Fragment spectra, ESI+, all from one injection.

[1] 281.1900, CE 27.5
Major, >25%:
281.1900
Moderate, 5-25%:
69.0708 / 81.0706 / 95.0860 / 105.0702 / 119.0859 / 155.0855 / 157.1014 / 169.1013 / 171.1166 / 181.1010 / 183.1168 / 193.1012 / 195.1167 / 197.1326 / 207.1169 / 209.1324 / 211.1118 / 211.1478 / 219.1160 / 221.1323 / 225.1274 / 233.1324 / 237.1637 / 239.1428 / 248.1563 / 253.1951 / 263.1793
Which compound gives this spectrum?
Ion formula C20H25O+; adduct and structure open. Confidence 0.99.
Peak formulas, by exact mass: m/z 281.1900 C20H25O+ precursor; m/z 263.1793 C20H23+; m/z 253.1951 C19H25+; m/z 248.1563 C19H20+•; m/z 239.1428 C17H19O+; m/z 237.1637 C18H21+; m/z 233.1324 C18H17+; m/z 225.1274 C16H17O+; m/z 221.1323 C17H17+; m/z 211.1478 C16H19+; m/z 211.1118 C15H15O+; m/z 209.1324 C16H17+; m/z 207.1169 C16H15+; m/z 197.1326 C15H17+; m/z 195.1167 C15H15+; m/z 193.1012 C15H13+; m/z 183.1168 C14H15+; m/z 181.1010 C14H13+; m/z 171.1166 C13H15+; m/z 169.1013 C13H13+; m/z 157.1014 C12H13+; m/z 155.0855 C12H11+; m/z 119.0859 C9H11+; m/z 105.0702 C8H9+; m/z 95.0860 C7H11+; m/z 81.0706 C6H9+; m/z 69.0708 C5H9+

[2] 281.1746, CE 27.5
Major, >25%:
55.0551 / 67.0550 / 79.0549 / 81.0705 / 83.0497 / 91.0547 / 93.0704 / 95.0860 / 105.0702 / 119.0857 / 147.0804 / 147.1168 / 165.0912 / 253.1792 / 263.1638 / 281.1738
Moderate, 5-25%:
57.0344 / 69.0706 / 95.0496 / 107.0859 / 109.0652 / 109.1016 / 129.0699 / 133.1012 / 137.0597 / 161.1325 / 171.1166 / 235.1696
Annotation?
Ion formula C16H25O4+; adduct and structure open. Confidence 1.00.
Peak formulas, by exact mass: m/z 281.1738 C16H25O4+ precursor; m/z 263.1638 C16H23O3+; m/z 235.1696 C15H23O2+; m/z 171.1166 C13H15+; m/z 165.0912 C10H13O2+; m/z 161.1325 C12H17+; m/z 147.1168 C11H15+; m/z 147.0804 C10H11O+; m/z 137.0597 C8H9O2+; m/z 133.1012 C10H13+; m/z 129.0699 C10H9+; m/z 119.0857 C9H11+; m/z 109.1016 C8H13+; m/z 109.0652 C7H9O+; m/z 107.0859 C8H11+; m/z 105.0702 C8H9+; m/z 95.0860 C7H11+; m/z 95.0496 C6H7O+; m/z 93.0704 C7H9+; m/z 91.0547 C7H7+; m/z 83.0497 C5H7O+; m/z 81.0705 C6H9+; m/z 79.0549 C6H7+; m/z 69.0706 C5H9+; m/z 67.0550 C5H7+; m/z 57.0344 C3H5O+; m/z 55.0551 C4H7+

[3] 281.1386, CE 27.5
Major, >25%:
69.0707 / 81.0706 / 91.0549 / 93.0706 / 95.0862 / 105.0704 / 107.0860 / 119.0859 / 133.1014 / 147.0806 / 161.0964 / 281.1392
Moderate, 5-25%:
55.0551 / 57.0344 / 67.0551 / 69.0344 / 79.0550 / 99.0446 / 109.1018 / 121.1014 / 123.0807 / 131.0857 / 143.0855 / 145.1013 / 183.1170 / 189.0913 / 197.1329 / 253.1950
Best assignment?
Ion formula C15H21O5+; adduct and structure open. Confidence 1.00.
Peak formulas, by exact mass: m/z 281.1392 C15H21O5+ precursor; m/z 189.0913 C12H13O2+; m/z 183.1170 C14H15+; m/z 161.0964 C11H13O+; m/z 147.0806 C10H11O+; m/z 145.1013 C11H13+; m/z 143.0855 C11H11+; m/z 133.1014 C10H13+; m/z 131.0857 C10H11+; m/z 123.0807 C8H11O+; m/z 121.1014 C9H13+; m/z 119.0859 C9H11+; m/z 109.1018 C8H13+; m/z 107.0860 C8H11+; m/z 105.0704 C8H9+; m/z 99.0446 C5H7O2+; m/z 95.0862 C7H11+; m/z 93.0706 C7H9+; m/z 91.0549 C7H7+; m/z 81.0706 C6H9+; m/z 79.0550 C6H7+; m/z 69.0707 C5H9+; m/z 69.0344 C4H5O+; m/z 67.0551 C5H7+; m/z 57.0344 C3H5O+; m/z 55.0551 C4H7+

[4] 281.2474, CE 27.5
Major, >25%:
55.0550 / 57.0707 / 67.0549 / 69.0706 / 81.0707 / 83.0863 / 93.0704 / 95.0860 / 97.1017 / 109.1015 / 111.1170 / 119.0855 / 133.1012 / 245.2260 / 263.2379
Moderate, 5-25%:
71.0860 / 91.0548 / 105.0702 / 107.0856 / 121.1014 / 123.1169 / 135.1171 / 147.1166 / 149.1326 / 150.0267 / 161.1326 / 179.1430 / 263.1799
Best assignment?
Ion formula C18H33O2+; adduct and structure open. Likely class: Fatty Acyls. Confidence 1.00.
Peak formulas, by exact mass: m/z 263.2379 C18H31O+; m/z 245.2260 C18H29+; m/z 179.1430 C12H19O+; m/z 149.1326 C11H17+; m/z 147.1166 C11H15+; m/z 135.1171 C10H15+; m/z 133.1012 C10H13+; m/z 123.1169 C9H15+; m/z 121.1014 C9H13+; m/z 119.0855 C9H11+; m/z 111.1170 C8H15+; m/z 109.1015 C8H13+; m/z 107.0856 C8H11+; m/z 105.0702 C8H9+; m/z 97.1017 C7H13+; m/z 95.0860 C7H11+; m/z 93.0704 C7H9+; m/z 91.0548 C7H7+; m/z 83.0863 C6H11+; m/z 81.0707 C6H9+; m/z 71.0860 C5H11+; m/z 69.0706 C5H9+; m/z 67.0549 C5H7+; m/z 57.0707 C4H9+; m/z 55.0550 C4H7+

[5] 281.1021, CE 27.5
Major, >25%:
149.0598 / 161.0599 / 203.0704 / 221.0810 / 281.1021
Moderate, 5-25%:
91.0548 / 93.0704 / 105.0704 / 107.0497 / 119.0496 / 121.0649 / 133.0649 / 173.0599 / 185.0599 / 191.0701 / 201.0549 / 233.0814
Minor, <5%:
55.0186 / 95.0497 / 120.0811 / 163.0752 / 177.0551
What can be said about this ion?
Ion formula C14H17O6+; adduct and structure open. Confidence 0.97.
Peak formulas, by exact mass: m/z 281.1021 C14H17O6+ precursor; m/z 233.0814 C13H13O4+; m/z 221.0810 C12H13O4+; m/z 203.0704 C12H11O3+; m/z 201.0549 C12H9O3+; m/z 191.0701 C11H11O3+; m/z 185.0599 C12H9O2+; m/z 173.0599 C11H9O2+; m/z 163.0752 C10H11O2+; m/z 161.0599 C10H9O2+; m/z 149.0598 C9H9O2+; m/z 133.0649 C9H9O+; m/z 121.0649 C8H9O+; m/z 119.0496 C8H7O+; m/z 107.0497 C7H7O+; m/z 105.0704 C8H9+; m/z 93.0704 C7H9+; m/z 91.0548 C7H7+

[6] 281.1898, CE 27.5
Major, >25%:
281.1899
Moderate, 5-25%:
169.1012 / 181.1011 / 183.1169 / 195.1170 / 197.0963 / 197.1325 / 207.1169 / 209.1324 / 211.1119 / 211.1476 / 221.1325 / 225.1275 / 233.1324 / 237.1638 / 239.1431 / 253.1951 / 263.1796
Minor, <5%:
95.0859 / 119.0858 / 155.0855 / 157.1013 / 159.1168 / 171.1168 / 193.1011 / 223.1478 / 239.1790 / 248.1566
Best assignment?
Ion formula C20H25O+; adduct and structure open. Confidence 0.99.
Peak formulas, by exact mass: m/z 281.1899 C20H25O+ precursor; m/z 263.1796 C20H23+; m/z 253.1951 C19H25+; m/z 248.1566 C19H20+•; m/z 239.1431 C17H19O+; m/z 237.1638 C18H21+; m/z 233.1324 C18H17+; m/z 225.1275 C16H17O+; m/z 223.1478 C17H19+; m/z 221.1325 C17H17+; m/z 211.1119 C15H15O+; m/z 209.1324 C16H17+; m/z 207.1169 C16H15+; m/z 197.1325 C15H17+; m/z 197.0963 C14H13O+; m/z 195.1170 C15H15+; m/z 193.1011 C15H13+; m/z 183.1169 C14H15+; m/z 181.1011 C14H13+; m/z 171.1168 C13H15+; m/z 169.1012 C13H13+; m/z 159.1168 C12H15+; m/z 157.1013 C12H13+; m/z 155.0855 C12H11+; m/z 119.0858 C9H11+; m/z 95.0859 C7H11+

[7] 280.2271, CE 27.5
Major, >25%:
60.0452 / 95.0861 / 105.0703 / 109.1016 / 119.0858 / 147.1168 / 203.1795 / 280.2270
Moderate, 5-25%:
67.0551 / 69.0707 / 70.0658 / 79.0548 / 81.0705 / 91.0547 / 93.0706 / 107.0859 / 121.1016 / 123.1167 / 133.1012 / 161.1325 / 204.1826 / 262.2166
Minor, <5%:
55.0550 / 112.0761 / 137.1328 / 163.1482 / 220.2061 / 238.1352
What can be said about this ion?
Ion formula C17H30NO2+; adduct and structure open. Confidence 1.00.
Peak formulas, by exact mass: m/z 280.2270 C17H30NO2+ precursor; m/z 262.2166 C17H28NO+; m/z 220.2061 C15H26N+; m/z 203.1795 C15H23+; m/z 161.1325 C12H17+; m/z 147.1168 C11H15+; m/z 133.1012 C10H13+; m/z 123.1167 C9H15+; m/z 121.1016 C9H13+; m/z 119.0858 C9H11+; m/z 109.1016 C8H13+; m/z 107.0859 C8H11+; m/z 105.0703 C8H9+; m/z 95.0861 C7H11+; m/z 93.0706 C7H9+; m/z 91.0547 C7H7+; m/z 81.0705 C6H9+; m/z 79.0548 C6H7+; m/z 70.0658 C4H8N+; m/z 69.0707 C5H9+; m/z 67.0551 C5H7+; m/z 60.0452 C2H6NO+

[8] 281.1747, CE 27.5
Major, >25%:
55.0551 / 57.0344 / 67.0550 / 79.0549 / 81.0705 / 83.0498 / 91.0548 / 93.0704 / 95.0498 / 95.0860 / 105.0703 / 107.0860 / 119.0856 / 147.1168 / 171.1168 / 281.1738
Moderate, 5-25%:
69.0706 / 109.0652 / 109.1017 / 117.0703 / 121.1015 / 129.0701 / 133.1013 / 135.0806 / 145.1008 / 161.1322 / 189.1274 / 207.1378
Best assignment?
Ion formula C16H25O4+; adduct and structure open. Confidence 1.00.
Peak formulas, by exact mass: m/z 281.1738 C16H25O4+ precursor; m/z 207.1378 C13H19O2+; m/z 189.1274 C13H17O+; m/z 171.1168 C13H15+; m/z 161.1322 C12H17+; m/z 147.1168 C11H15+; m/z 145.1008 C11H13+; m/z 135.0806 C9H11O+; m/z 133.1013 C10H13+; m/z 129.0701 C10H9+; m/z 121.1015 C9H13+; m/z 119.0856 C9H11+; m/z 117.0703 C9H9+; m/z 109.1017 C8H13+; m/z 109.0652 C7H9O+; m/z 107.0860 C8H11+; m/z 105.0703 C8H9+; m/z 95.0860 C7H11+; m/z 95.0498 C6H7O+; m/z 93.0704 C7H9+; m/z 91.0548 C7H7+; m/z 83.0498 C5H7O+; m/z 81.0705 C6H9+; m/z 79.0549 C6H7+; m/z 69.0706 C5H9+; m/z 67.0550 C5H7+; m/z 57.0344 C3H5O+; m/z 55.0551 C4H7+

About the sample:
Study organism: Solidago canadensis
Mass spectrometer: Q Exactive
Title: Reference metabolome of Solidago canadensis, several tissues, redundant spectra removed
